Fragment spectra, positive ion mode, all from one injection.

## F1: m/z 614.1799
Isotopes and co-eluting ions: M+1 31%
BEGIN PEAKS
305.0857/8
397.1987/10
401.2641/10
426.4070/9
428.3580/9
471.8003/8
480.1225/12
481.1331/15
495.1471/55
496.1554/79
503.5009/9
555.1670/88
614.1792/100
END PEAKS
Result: No confident match or formula. RT = 5.4 min CE 50.

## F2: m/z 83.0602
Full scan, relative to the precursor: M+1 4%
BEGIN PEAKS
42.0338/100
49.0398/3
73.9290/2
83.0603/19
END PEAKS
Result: The ion is C4H7N2+. RT = 5.5 min CE 50.
Peaks: 83.0603 C4H7N2+ precursor | 42.0338 C2H4N+ (loss of C2H3N)

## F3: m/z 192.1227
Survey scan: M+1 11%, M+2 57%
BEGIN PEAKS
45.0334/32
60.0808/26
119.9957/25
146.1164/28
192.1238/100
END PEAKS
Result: The ion is C8H18NO4+. Class: Carboxylic acids and derivatives. RT = 5.5 min CE 50.
Peaks: 192.1238 C8H18NO4+ precursor | 146.1164 C7H16NO2+ (loss of CH2O2) | 60.0808 C3H10N+ (loss of C5H8O4) | 45.0334 C2H5O+ (loss of C6H13NO3)

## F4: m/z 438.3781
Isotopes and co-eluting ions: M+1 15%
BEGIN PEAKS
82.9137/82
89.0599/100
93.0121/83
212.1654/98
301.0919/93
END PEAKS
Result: Unassigned. RT = 5.5 min CE 50.

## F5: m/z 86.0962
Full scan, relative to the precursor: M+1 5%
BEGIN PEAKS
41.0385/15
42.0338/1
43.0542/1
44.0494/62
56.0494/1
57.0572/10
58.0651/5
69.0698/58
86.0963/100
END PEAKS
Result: The ion is C5H12N+. RT = 5.5 min CE 50.
Peaks: 86.0963 C5H12N+ precursor | 69.0698 C5H9+ (loss of NH3) | 58.0651 C3H8N+ (loss of C2H4) | 44.0494 C2H6N+ (loss of C3H6) | 41.0385 C3H5+ (loss of C2H7N)

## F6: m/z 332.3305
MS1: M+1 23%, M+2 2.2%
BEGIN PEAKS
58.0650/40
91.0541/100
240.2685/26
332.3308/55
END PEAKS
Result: Benzyl-dimethyl-tetradecylammonium, CCCCCCCCCCCCCC[N+](C)(C)Cc1ccccc1 or a close isomer (C23H42N, [M]+). Class: Benzene and substituted derivatives. RT = 5.5 min CE 50.
Peaks: 332.3308 C23H42N+ precursor | 240.2685 C16H34N+ (loss of C7H8) | 91.0541 C7H7+ | 58.0650 C3H8N+
Candidates for C23H42N [M]+, with the chance of each: Benzyl-dimethyl-tetradecylammonium, CCCCCCCCCCCCCC[N+](C)(C)Cc1ccccc1 (0.97) | other (0.03)

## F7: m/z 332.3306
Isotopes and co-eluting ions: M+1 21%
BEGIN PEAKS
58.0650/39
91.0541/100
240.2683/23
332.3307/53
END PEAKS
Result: Benzyl-dimethyl-tetradecylammonium, CCCCCCCCCCCCCC[N+](C)(C)Cc1ccccc1 or a close isomer (C23H42N, [M]+). Class: Benzene and substituted derivatives. RT = 5.4 min CE 50.
Peaks: 332.3307 C23H42N+ precursor | 240.2683 C16H34N+ (loss of C7H8) | 91.0541 C7H7+ | 58.0650 C3H8N+
Candidates for C23H42N [M]+, with the chance of each: Benzyl-dimethyl-tetradecylammonium, CCCCCCCCCCCCCC[N+](C)(C)Cc1ccccc1 (0.97) | other (0.03)

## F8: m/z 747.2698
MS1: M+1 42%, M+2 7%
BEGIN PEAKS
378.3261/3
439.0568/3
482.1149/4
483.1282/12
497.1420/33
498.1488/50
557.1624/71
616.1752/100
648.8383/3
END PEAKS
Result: No annotation. RT = 5.4 min CE 50.

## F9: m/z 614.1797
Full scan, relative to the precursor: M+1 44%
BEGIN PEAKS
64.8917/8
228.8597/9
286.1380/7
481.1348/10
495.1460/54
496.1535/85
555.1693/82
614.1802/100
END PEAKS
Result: Not annotated. RT = 5.5 min CE 50.

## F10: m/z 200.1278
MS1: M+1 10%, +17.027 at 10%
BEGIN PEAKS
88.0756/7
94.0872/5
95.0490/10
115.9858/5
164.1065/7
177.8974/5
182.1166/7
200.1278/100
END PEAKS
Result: The ion is C10H18NO3+. RT = 5.4 min CE 50.
Peaks: 200.1278 C10H18NO3+ precursor | 182.1166 C10H16NO2+ (loss of H2O) | 164.1065 C10H14NO+ (loss of 2 H2O) | 95.0490 C6H7O+ (loss of C4H11NO2) | 88.0756 C4H10NO+ (loss of C6H8O2)

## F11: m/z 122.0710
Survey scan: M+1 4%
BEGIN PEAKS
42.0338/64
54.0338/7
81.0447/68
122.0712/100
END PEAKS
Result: The ion is C6H8N3+. RT = 5.5 min CE 50.
Peaks: 122.0712 C6H8N3+ precursor | 81.0447 C4H5N2+ (loss of C2H3N) | 54.0338 C3H4N+ (loss of C3H4N2) | 42.0338 C2H4N+ (loss of C4H4N2)

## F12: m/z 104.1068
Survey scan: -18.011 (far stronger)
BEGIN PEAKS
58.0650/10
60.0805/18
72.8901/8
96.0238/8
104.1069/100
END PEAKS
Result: The ion is C5H14NO+. Class: Organonitrogen compounds. RT = 5.4 min CE 50.
Peaks: 104.1069 C5H14NO+ precursor | 60.0805 C3H10N+ (loss of C2H4O) | 58.0650 C3H8N+ (loss of C2H6O)

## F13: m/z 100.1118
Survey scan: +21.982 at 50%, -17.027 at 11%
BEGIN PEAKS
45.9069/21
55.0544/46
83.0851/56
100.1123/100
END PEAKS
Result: The ion is C6H14N+. RT = 5.5 min CE 50.
Peaks: 100.1123 C6H14N+ precursor | 83.0851 C6H11+ (loss of NH3) | 55.0544 C4H7+ (loss of C2H7N)

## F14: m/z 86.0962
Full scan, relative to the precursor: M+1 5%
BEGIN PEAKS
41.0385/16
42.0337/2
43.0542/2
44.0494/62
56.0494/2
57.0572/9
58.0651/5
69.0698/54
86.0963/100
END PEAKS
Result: The ion is C5H12N+. RT = 5.4 min CE 50.
Peaks: 86.0963 C5H12N+ precursor | 69.0698 C5H9+ (loss of NH3) | 58.0651 C3H8N+ (loss of C2H4) | 44.0494 C2H6N+ (loss of C3H6) | 41.0385 C3H5+ (loss of C2H7N)

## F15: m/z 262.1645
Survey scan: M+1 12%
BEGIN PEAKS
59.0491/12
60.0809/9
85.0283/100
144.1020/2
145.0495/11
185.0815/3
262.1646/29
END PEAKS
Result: [M+H]+ of CAR 5:0;O, C12H23NO5 (rule-based lipid annotation). RT = 5.5 min CE 50.
Peaks: 262.1646 C12H24NO5+ precursor | 145.0495 C6H9O4+ (loss of C6H15NO) | 85.0283 C4H5O2+ (loss of C8H19NO3) | 60.0809 C3H10N+ | 59.0491 C3H7O+

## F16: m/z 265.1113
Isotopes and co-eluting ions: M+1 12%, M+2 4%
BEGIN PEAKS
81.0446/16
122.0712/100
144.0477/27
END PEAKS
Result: Putatively Thiamine (C12H17N4OS, [M]+): Cc1ncc(C[n+]2csc(CCO)c2C)c(=N)[nH]1. RT = 5.4 min CE 50.
Peaks: 144.0477 C6H10NOS+ (loss of C6H7N3) | 122.0712 C6H8N3+ (loss of C6H9NOS) | 81.0446 C4H5N2+ (loss of C8H12N2OS)

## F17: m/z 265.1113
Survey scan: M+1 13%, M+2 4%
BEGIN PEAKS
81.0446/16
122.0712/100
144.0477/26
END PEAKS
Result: C12H17N4OS, seen as [M]+. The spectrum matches Thiamine, Cc1ncc(C[n+]2csc(CCO)c2C)c(=N)[nH]1 (MSI level 2). Compound class: Organoheterocyclic compounds > Diazines. RT = 5.5 min CE 50.
Peaks: 144.0477 C6H10NOS+ (loss of C6H7N3) | 122.0712 C6H8N3+ (loss of C6H9NOS) | 81.0446 C4H5N2+ (loss of C8H12N2OS)

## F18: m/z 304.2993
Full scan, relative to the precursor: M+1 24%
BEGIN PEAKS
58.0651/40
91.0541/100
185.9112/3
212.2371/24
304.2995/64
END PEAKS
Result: Benzododecinium, CCCCCCCCCCCC[N+](C)(C)Cc1ccccc1 or a close isomer (C21H38N, [M]+). Class: Benzene and substituted derivatives. RT = 5.4 min CE 50.
Peaks: 304.2995 C21H38N+ precursor | 212.2371 C14H30N+ (loss of C7H8) | 91.0541 C7H7+ | 58.0651 C3H8N+
Candidates for C21H38N [M]+, with the chance of each: Benzododecinium, CCCCCCCCCCCC[N+](C)(C)Cc1ccccc1 (0.97) | other (0.03)

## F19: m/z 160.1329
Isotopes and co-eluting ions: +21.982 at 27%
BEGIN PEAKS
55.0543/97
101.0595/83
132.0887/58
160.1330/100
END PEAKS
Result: The ion is C8H18NO2+. RT = 5.5 min CE 50.
Peaks: 160.1330 C8H18NO2+ precursor | 101.0595 C5H9O2+ (loss of C3H9N) | 55.0543 C4H7+ (loss of C4H11NO2)

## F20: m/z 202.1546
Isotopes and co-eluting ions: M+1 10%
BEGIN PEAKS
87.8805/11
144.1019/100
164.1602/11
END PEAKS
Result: The ion is C9H20N3O2+. RT = 5.5 min CE 50.
Peaks: 144.1019 C7H14NO2+ (loss of C2H6N2)

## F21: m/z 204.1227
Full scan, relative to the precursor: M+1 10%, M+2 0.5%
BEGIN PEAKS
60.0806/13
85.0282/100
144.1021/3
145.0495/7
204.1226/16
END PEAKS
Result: [M+H]+ of Acetylcarnitine (C9H17NO4); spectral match. CC(=O)OC(CC(=O)[O-])C[N+](C)(C)C Shorthand CAR 2:0. Belongs to Lipids and lipid-like molecules / Fatty Acyls. RT = 5.4 min CE 50.
Peaks: 204.1226 C9H18NO4+ precursor | 145.0495 C6H9O4+ (loss of C3H9N) | 144.1021 C7H14NO2+ (loss of C2H4O2) | 85.0282 C4H5O2+ acylcarnitine marker | 60.0806 C3H10N+ protonated trimethylamine

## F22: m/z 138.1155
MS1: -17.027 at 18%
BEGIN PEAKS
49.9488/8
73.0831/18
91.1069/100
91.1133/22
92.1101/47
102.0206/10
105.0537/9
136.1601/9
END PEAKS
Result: Unassigned. RT = 5.5 min CE 50.

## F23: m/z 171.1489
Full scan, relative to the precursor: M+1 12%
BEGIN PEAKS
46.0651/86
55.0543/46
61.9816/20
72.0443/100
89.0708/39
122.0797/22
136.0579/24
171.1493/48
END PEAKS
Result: Likely formula C9H18N2O ([M+H]+, ion C9H19N2O+). Class: Organic carbonic acids and derivatives. RT = 5.5 min CE 50.
Peaks: 171.1493 C9H19N2O+ precursor | 89.0708 C3H9N2O+ (loss of C6H10) | 72.0443 C3H6NO+ (loss of C6H13N) | 55.0543 C4H7+ (loss of C5H12N2O) | 46.0651 C2H8N+ (loss of C7H11NO)
Candidates for C9H18N2O [M+H]+, with the chance of each: 3-Cyclohexyl-1,1-dimethylurea, CN(C)C(=O)NC1CCCCC1 (0.30) | other (0.70)

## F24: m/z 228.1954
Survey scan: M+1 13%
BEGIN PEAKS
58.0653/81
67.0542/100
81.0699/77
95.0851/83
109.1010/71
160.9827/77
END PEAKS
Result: The ion is C13H26NO2+. RT = 5.5 min CE 50.
Peaks: 109.1010 C8H13+ (loss of C5H13NO2) | 95.0851 C7H11+ (loss of C6H15NO2) | 81.0699 C6H9+ (loss of C7H17NO2) | 67.0542 C5H7+ (loss of C8H19NO2) | 58.0653 C3H8N+ (loss of C10H18O2)

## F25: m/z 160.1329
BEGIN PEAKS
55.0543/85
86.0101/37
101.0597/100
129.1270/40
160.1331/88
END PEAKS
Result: The ion is C8H18NO2+. RT = 5.4 min CE 50.
Peaks: 160.1331 C8H18NO2+ precursor | 101.0597 C5H9O2+ (loss of C3H9N) | 55.0543 C4H7+ (loss of C4H11NO2)

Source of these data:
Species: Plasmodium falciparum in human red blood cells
Acquired on: Thermo Orbitrap Exploris 240
Material: red blood cells
Health: infected
Dose: 41 µM
Time: 8 h
Strain: PfD7-GFP
Run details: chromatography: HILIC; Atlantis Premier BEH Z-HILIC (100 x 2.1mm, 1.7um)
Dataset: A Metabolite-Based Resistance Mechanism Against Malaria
